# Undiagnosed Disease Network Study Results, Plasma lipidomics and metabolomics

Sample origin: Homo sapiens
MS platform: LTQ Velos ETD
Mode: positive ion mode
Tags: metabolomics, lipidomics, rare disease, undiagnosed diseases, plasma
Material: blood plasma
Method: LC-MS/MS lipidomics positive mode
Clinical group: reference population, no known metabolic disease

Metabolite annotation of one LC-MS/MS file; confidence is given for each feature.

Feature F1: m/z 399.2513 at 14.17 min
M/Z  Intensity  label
381.3163  0.04
343.0734  0.05
299.1624  0.22  C12H28O6P+ (loss of C6H12O)
267.1207  0.04
243.1000  0.04  C8H20O6P+ (loss of C10H20O)
199.0733  1.00  C6H16O5P+
143.0106  0.20  C2H8O5P+
124.9999  0.05  C2H6O4P+
123.0417  0.03
111.0442  0.03
101.0960  0.13  C6H13O+
98.9841  0.10  H4O4P+
-> [M+H]+ of C18H39O7P. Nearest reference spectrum Tri(butoxyethyl)phosphate, CCCCOCCOP(=O)(OCCOCCCC)OCCOCCCC; the fit is partial, so an isomer is as likely. Compound class: Organic acids and derivatives > Organic phosphoric acids and derivatives.

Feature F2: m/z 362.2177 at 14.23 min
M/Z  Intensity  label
243.1598  0.23  C13H23O4+ (loss of C4H9NO3)
157.0854  0.21  C8H13O3+
141.0905  0.20  C8H13O2+
132.1385  0.37
131.0701  0.14  C6H11O3+
123.0811  0.18  C8H11O+
115.0754  0.29  C6H11O2+
113.0600  0.48  C6H9O2+
111.0809  0.12  C7H11O+
111.0448  0.18  C6H7O2+
109.0649  0.10  C7H9O+
101.0597  0.43  C5H9O2+
99.0439  1.00  C5H7O2+
97.0647  0.70  C6H9O+
-> Composition C17H32NO7+; not identified further.

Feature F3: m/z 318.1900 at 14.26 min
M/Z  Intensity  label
318.1922  0.27  precursor
169.0871  0.07  C9H13O3+ (loss of C6H15NO3)
165.0919  0.06  C10H13O2+ (loss of C5H15NO4)
157.0863  0.61  C8H13O3+ (loss of C7H15NO3)
141.0914  0.08  C8H13O2+ (loss of C7H15NO4)
125.0596  0.07  C7H9O2+ (loss of C8H19NO4)
123.0804  0.07  C8H11O+ (loss of C7H17NO5)
115.0755  0.38  C6H11O2+
113.0601  0.09  C6H9O2+
111.0809  0.05  C7H11O+
101.0597  0.16  C5H9O2+
99.0441  1.00  C5H7O2+
97.0648  0.37  C6H9O+
95.0855  0.06  C7H11+
-> Ion C15H28NO6+, likely [M+NH4]+ of C15H24O6; structure open.

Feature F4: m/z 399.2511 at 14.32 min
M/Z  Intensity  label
381.3158  0.04
299.1624  0.22  C12H28O6P+ (loss of C6H12O)
267.1210  0.04
243.0996  0.04  C8H20O6P+ (loss of C10H20O)
199.0734  1.00  C6H16O5P+
143.0107  0.20  C2H8O5P+
125.0001  0.05  C2H6O4P+
123.0417  0.03
111.0442  0.03
101.0961  0.13  C6H13O+
98.9842  0.09  H4O4P+
-> Formula C18H39O7P, ion [M+H]+. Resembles Tri(butoxyethyl)phosphate (CCCCOCCOP(=O)(OCCOCCCC)OCCOCCCC) but not peak for peak; possibly an isomer. Compound class: Organic acids and derivatives / Organic phosphoric acids and derivatives.

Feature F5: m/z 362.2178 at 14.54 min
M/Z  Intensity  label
362.2216  0.80  precursor
243.1594  0.25  C13H23O4+ (loss of C4H9NO3)
157.0865  0.19  C8H13O3+
141.0905  0.15  C8H13O2+
132.1387  0.64
131.0699  0.15  C6H11O3+
123.0804  0.28  C8H11O+
121.1010  0.16  C9H13+
115.0752  0.35  C6H11O2+
113.0599  0.46  C6H9O2+
111.0805  0.26  C7H11O+
101.0597  0.42  C5H9O2+
99.0440  1.00  C5H7O2+
97.0647  0.62  C6H9O+
-> Composition C17H32NO7+; not identified further.

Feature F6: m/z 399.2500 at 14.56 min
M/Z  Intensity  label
299.1624  0.31  C12H28O6P+ (loss of C6H12O)
243.0995  0.04  C8H20O6P+ (loss of C10H20O)
199.0733  1.00  C6H16O5P+
143.0106  0.15  C2H8O5P+
125.0000  0.04  C2H6O4P+
101.0960  0.10  C6H13O+
98.9841  0.04  H4O4P+
-> Level 2: Tri(butoxyethyl)phosphate | C18H39O7P | [M+H]+ | CCCCOCCOP(=O)(OCCOCCCC)OCCOCCCC. Belongs to Organic acids and derivatives / Organic phosphoric acids and derivatives.

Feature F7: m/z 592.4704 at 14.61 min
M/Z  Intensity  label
592.4720  0.62  precursor
184.0739  0.21  C5H15NO4P+
125.0001  0.04  C2H6O4P+
104.1071  1.00  C5H14NO+
-> Lipid LPC O-24:1 (C32H66NO6P, [M+H]+); chains and positions are not fixed.

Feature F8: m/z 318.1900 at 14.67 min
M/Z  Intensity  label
318.1913  0.21  precursor
169.0862  0.07  C9H13O3+ (loss of C6H15NO3)
157.0862  0.58  C8H13O3+ (loss of C7H15NO3)
145.0498  0.05  C6H9O4+ (loss of C9H19NO2)
141.0912  0.09  C8H13O2+ (loss of C7H15NO4)
137.0963  0.05  C9H13O+ (loss of C6H15NO5)
127.0753  0.05  C7H11O2+ (loss of C8H17NO4)
123.0813  0.07  C8H11O+ (loss of C7H17NO5)
115.0754  0.33  C6H11O2+
113.0596  0.07  C6H9O2+
101.0598  0.13  C5H9O2+
99.0440  1.00  C5H7O2+
97.0647  0.39  C6H9O+
95.0856  0.06  C7H11+
-> Ion C15H28NO6+, likely [M+NH4]+ of C15H24O6; structure open.

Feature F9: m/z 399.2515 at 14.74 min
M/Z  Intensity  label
381.3171  0.04
299.1626  0.20  C12H28O6P+ (loss of C6H12O)
267.1208  0.04
243.0999  0.04  C8H20O6P+ (loss of C10H20O)
199.0734  1.00  C6H16O5P+
143.0107  0.19  C2H8O5P+
125.0001  0.05  C2H6O4P+
123.0419  0.03
101.0961  0.13  C6H13O+
98.9842  0.09  H4O4P+
-> [M+H]+ of C18H39O7P. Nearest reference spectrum Tri(butoxyethyl)phosphate, CCCCOCCOP(=O)(OCCOCCCC)OCCOCCCC; the fit is partial, so an isomer is as likely. Class: Organic phosphoric acids and derivatives.

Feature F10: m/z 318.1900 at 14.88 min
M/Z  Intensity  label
318.1910  0.27  precursor
169.0864  0.07  C9H13O3+ (loss of C6H15NO3)
157.0862  0.63  C8H13O3+ (loss of C7H15NO3)
145.0501  0.05  C6H9O4+ (loss of C9H19NO2)
141.0909  0.08  C8H13O2+ (loss of C7H15NO4)
137.0973  0.06  C9H13O+ (loss of C6H15NO5)
123.0809  0.07  C8H11O+ (loss of C7H17NO5)
115.0755  0.35  C6H11O2+
113.0596  0.07  C6H9O2+
109.0646  0.06  C7H9O+
101.0598  0.12  C5H9O2+
99.0440  1.00  C5H7O2+
97.0647  0.40  C6H9O+
95.0854  0.06  C7H11+
-> Ion C15H28NO6+, likely [M+NH4]+ of C15H24O6; structure open.

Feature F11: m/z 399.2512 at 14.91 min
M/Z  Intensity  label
381.3156  0.04
299.1624  0.21  C12H28O6P+ (loss of C6H12O)
267.1206  0.04
243.0996  0.04  C8H20O6P+ (loss of C10H20O)
199.0733  1.00  C6H16O5P+
143.0106  0.19  C2H8O5P+
125.0000  0.05  C2H6O4P+
101.0960  0.13  C6H13O+
98.9841  0.09  H4O4P+
-> Level 3: C18H39O7P | [M+H]+ | Tri(butoxyethyl)phosphate or isomer | CCCCOCCOP(=O)(OCCOCCCC)OCCOCCCC. Class: Organic acids and derivatives / Organic phosphoric acids and derivatives.

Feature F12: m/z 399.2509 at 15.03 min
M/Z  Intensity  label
381.3166  0.04
299.1625  0.21  C12H28O6P+ (loss of C6H12O)
267.1208  0.04
243.0997  0.04  C8H20O6P+ (loss of C10H20O)
199.0734  1.00  C6H16O5P+
143.0107  0.21  C2H8O5P+
125.0000  0.05  C2H6O4P+
123.0419  0.03
101.0961  0.15  C6H13O+
98.9842  0.09  H4O4P+
-> C18H39O7P, [M+H]+: Tri(butoxyethyl)phosphate or an isomer (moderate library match). CCCCOCCOP(=O)(OCCOCCCC)OCCOCCCC. Class: Organic acids and derivatives > Organic phosphoric acids and derivatives.

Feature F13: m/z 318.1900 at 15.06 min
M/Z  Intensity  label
318.1914  0.28  precursor
169.0861  0.08  C9H13O3+ (loss of C6H15NO3)
157.0862  0.58  C8H13O3+ (loss of C7H15NO3)
145.0498  0.07  C6H9O4+ (loss of C9H19NO2)
141.0912  0.07  C8H13O2+ (loss of C7H15NO4)
137.0965  0.05  C9H13O+ (loss of C6H15NO5)
125.0604  0.05  C7H9O2+ (loss of C8H19NO4)
123.0809  0.07  C8H11O+ (loss of C7H17NO5)
115.0755  0.38  C6H11O2+
113.0599  0.14  C6H9O2+
101.0596  0.17  C5H9O2+
99.0440  1.00  C5H7O2+
97.0647  0.42  C6H9O+
95.0855  0.07  C7H11+
-> Ion C15H28NO6+, likely [M+NH4]+ of C15H24O6; structure open.

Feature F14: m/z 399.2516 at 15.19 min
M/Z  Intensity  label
381.3159  0.04
299.1624  0.21  C12H28O6P+ (loss of C6H12O)
267.1211  0.04
243.0998  0.04  C8H20O6P+ (loss of C10H20O)
199.0733  1.00  C6H16O5P+
143.0106  0.21  C2H8O5P+
125.0000  0.06  C2H6O4P+
101.0960  0.13  C6H13O+
98.9841  0.09  H4O4P+
-> Formula C18H39O7P, ion [M+H]+. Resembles Tri(butoxyethyl)phosphate (CCCCOCCOP(=O)(OCCOCCCC)OCCOCCCC) but not peak for peak; possibly an isomer. Class: Organic acids and derivatives > Organic phosphoric acids and derivatives.

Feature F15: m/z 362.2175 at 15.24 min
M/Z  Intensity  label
243.1590  0.27  C13H23O4+ (loss of C4H9NO3)
231.2503  0.14
157.0876  0.23
141.0915  0.15  C8H13O2+
132.1384  0.51
131.0702  0.25  C6H11O3+
123.0809  0.21  C8H11O+
115.0754  0.32  C6H11O2+
113.0599  0.48  C6H9O2+
111.0806  0.26  C7H11O+
101.0599  0.45  C5H9O2+
99.0440  1.00  C5H7O2+
97.0647  0.86  C6H9O+
95.0854  0.14  C7H11+
-> Composition C17H32NO7+; not identified further.

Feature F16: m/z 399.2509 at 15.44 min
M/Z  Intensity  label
381.3156  0.03
299.1624  0.22  C12H28O6P+ (loss of C6H12O)
267.1207  0.03
243.0996  0.05  C8H20O6P+ (loss of C10H20O)
199.0733  1.00  C6H16O5P+
143.0107  0.18  C2H8O5P+
125.0001  0.05  C2H6O4P+
101.0960  0.11  C6H13O+
98.9841  0.09  H4O4P+
-> Tentative: Tri(butoxyethyl)phosphate (C18H39O7P, [M+H]+), CCCCOCCOP(=O)(OCCOCCCC)OCCOCCCC, or a close isomer. Class: Organic phosphoric acids and derivatives.

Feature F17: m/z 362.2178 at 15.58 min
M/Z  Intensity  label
243.1585  0.31  C13H23O4+ (loss of C4H9NO3)
230.2484  0.20  C14H32NO+ (loss of C3O6)
157.0858  0.15  C8H13O3+
133.1418  0.17
132.1384  0.63
131.0704  0.17  C6H11O3+
123.0800  0.30  C8H11O+
115.0753  0.23  C6H11O2+
113.0600  0.49  C6H9O2+
111.0806  0.19  C7H11O+
109.1014  0.18  C8H13+
101.0595  0.46  C5H9O2+
99.0439  1.00  C5H7O2+
97.0647  0.73  C6H9O+
-> Composition C17H32NO7+; not identified further.

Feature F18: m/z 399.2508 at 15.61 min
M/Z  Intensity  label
381.3163  0.04
299.1623  0.21  C12H28O6P+ (loss of C6H12O)
267.1207  0.05
243.0996  0.04  C8H20O6P+ (loss of C10H20O)
199.0732  1.00  C6H16O5P+
143.0105  0.20  C2H8O5P+
124.9998  0.05  C2H6O4P+
101.0959  0.14  C6H13O+
98.9841  0.08  H4O4P+
-> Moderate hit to Tri(butoxyethyl)phosphate, CCCCOCCOP(=O)(OCCOCCCC)OCCOCCCC; C18H39O7P as [M+H]+. The formula is firmer than the structure. Belongs to Organic acids and derivatives / Organic phosphoric acids and derivatives.

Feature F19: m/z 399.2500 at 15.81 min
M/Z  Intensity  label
299.1626  0.37  C12H28O6P+ (loss of C6H12O)
243.1000  0.04  C8H20O6P+ (loss of C10H20O)
199.0734  1.00  C6H16O5P+
143.0107  0.14  C2H8O5P+
125.0001  0.03  C2H6O4P+
101.0961  0.10  C6H13O+
98.9842  0.04  H4O4P+
-> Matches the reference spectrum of Tri(butoxyethyl)phosphate. Formula C18H39O7P, ion [M+H]+, structure CCCCOCCOP(=O)(OCCOCCCC)OCCOCCCC. (Organic phosphoric acids and derivatives)

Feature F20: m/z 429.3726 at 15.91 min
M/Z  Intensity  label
429.3740  0.58  precursor
401.3427  0.06  C27H45O2+ (loss of C2H4)
303.2329  0.05  C20H31O2+ (loss of C9H18)
289.2169  0.05  C19H29O2+ (loss of C10H20)
275.2012  0.04  C18H27O2+ (loss of C11H22)
233.1543  0.07  C15H21O2+ (loss of C14H28)
219.1386  0.12  C14H19O2+
205.1230  0.14  C13H17O2+
191.1072  0.11  C12H15O2+
177.0915  0.09  C11H13O2+
175.1122  0.05  C12H15O+
165.0914  1.00  C10H13O2+
163.1123  0.18  C11H15O+
149.0965  0.06  C10H13O+
-> Composition C29H49O2+; not identified further. Likely class: Prenol lipids.

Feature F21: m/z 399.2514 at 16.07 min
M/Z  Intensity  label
381.3162  0.04
299.1626  0.21  C12H28O6P+ (loss of C6H12O)
267.1206  0.04
243.0999  0.04  C8H20O6P+ (loss of C10H20O)
199.0734  1.00  C6H16O5P+
143.0107  0.19  C2H8O5P+
125.0001  0.05  C2H6O4P+
101.0961  0.14  C6H13O+
98.9842  0.08  H4O4P+
-> Tentative: Tri(butoxyethyl)phosphate (C18H39O7P, [M+H]+), CCCCOCCOP(=O)(OCCOCCCC)OCCOCCCC, or a close isomer. Belongs to Organic phosphoric acids and derivatives.

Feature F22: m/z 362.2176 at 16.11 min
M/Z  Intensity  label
344.2315  0.13
243.1586  0.39  C13H23O4+ (loss of C4H9NO3)
157.0863  0.29  C8H13O3+
141.0922  0.16
132.1385  0.58
124.9836  0.14
123.0803  0.29  C8H11O+
115.0750  0.38  C6H11O2+
113.0598  0.64  C6H9O2+
111.0802  0.28  C7H11O+
109.1005  0.17  C8H13+
101.0597  0.50  C5H9O2+
99.0440  0.99  C5H7O2+
97.0646  1.00  C6H9O+
-> Composition C17H32NO7+; not identified further.

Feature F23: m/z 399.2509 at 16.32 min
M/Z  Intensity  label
299.1624  0.22  C12H28O6P+ (loss of C6H12O)
296.2948  0.04
243.0998  0.05  C8H20O6P+ (loss of C10H20O)
199.0733  1.00  C6H16O5P+
143.0106  0.18  C2H8O5P+
124.9999  0.05  C2H6O4P+
101.0960  0.13  C6H13O+
98.9841  0.09  H4O4P+
-> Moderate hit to Tri(butoxyethyl)phosphate, CCCCOCCOP(=O)(OCCOCCCC)OCCOCCCC; C18H39O7P as [M+H]+. The formula is firmer than the structure. Compound class: Organic acids and derivatives / Organic phosphoric acids and derivatives.

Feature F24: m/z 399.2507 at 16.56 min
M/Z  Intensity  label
381.3167  0.03
299.1627  0.21  C12H28O6P+ (loss of C6H12O)
243.0997  0.05  C8H20O6P+ (loss of C10H20O)
199.0734  1.00  C6H16O5P+
143.0107  0.21  C2H8O5P+
125.0000  0.06  C2H6O4P+
101.0960  0.13  C6H13O+
98.9842  0.10  H4O4P+
-> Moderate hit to Tri(butoxyethyl)phosphate, CCCCOCCOP(=O)(OCCOCCCC)OCCOCCCC; C18H39O7P as [M+H]+. The formula is firmer than the structure. (Organic phosphoric acids and derivatives)

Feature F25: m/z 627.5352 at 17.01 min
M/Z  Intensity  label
627.5359  0.38  precursor
395.3161  0.11  C24H43O4+
341.3058  1.00  C21H41O3+
203.1798  0.21  C15H23+
133.1013  0.18  C10H13+
123.1169  0.10  C9H15+
121.1013  0.10  C9H13+
119.0856  0.23  C9H11+
109.1012  0.20  C8H13+
105.0699  0.15  C8H9+
97.1011  0.10  C7H13+
95.0854  0.30  C7H11+
93.0698  0.11  C7H9+
91.0541  0.20  C7H7+
-> Composition C41H71O4+; not identified further. Likely class: Glycerolipids.

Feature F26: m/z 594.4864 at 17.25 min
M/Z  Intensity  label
594.4869  0.48  precursor
184.0737  0.24  C5H15NO4P+
125.0000  0.04  C2H6O4P+
104.1070  1.00  C5H14NO+
-> Composition C32H69NO6P+; not identified further. Likely class: Glycerophospholipids.

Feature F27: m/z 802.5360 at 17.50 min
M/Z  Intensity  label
802.5386  0.04  precursor
743.4632  0.15  C41H69NaO8P+ (loss of C3H9N)
619.4708  1.00
597.4886  0.14
502.3301  0.04  C26H49NO6P+
487.2231  0.04  C25H37NaO6P+
313.2745  0.06  C19H37O3+
146.9821  0.37  C2H5NaO4P+
-> Ion C44H78NNaO8P+, likely [M+Na]+ of C44H78NO8P; structure open. Likely class: Glycerophospholipids.

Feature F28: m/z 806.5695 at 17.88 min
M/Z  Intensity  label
747.6061  0.18
746.6370  0.49
745.7537  0.07
622.5989  0.07
184.0968  1.00  C9H14NO3+
-> Lipid PC 38:6 (C46H80NO8P, [M+H]+); chains and positions are not fixed.

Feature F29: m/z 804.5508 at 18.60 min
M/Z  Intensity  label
804.5538  0.05  precursor
746.4849  0.05
745.4805  0.17  C41H71NaO8P+ (loss of C3H9N)
622.4907  0.29
621.4872  1.00
600.5097  0.05
599.5057  0.16  C39H67O4+
489.2390  0.05  C25H39NaO6P+
313.2749  0.08  C19H37O3+
184.0739  0.03
146.9823  0.49  C2H5NaO4P+
-> Ion C44H80NNaO8P+, likely [M+Na]+ of C44H80NO8P; structure open. Likely class: Glycerophospholipids.

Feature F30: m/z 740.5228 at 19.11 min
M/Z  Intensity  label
599.5052  0.78  C39H67O4+ (loss of C2H8NO4P)
367.2855  0.08  C22H39O4+
330.2801  0.11  C22H36NO+
313.2747  1.00  C19H37O3+
239.2376  0.10  C16H31O+
203.1800  0.18  C15H23+
133.1015  0.11  C10H13+
123.1171  0.06  C9H15+
119.0857  0.14  C9H11+
109.1013  0.11  C8H13+
105.0699  0.10  C8H9+
95.0855  0.16  C7H11+
93.0699  0.06  C7H9+
91.0542  0.11  C7H7+
-> [M+H]+ of PE 36:4, C41H74NO8P (rule-based lipid annotation).
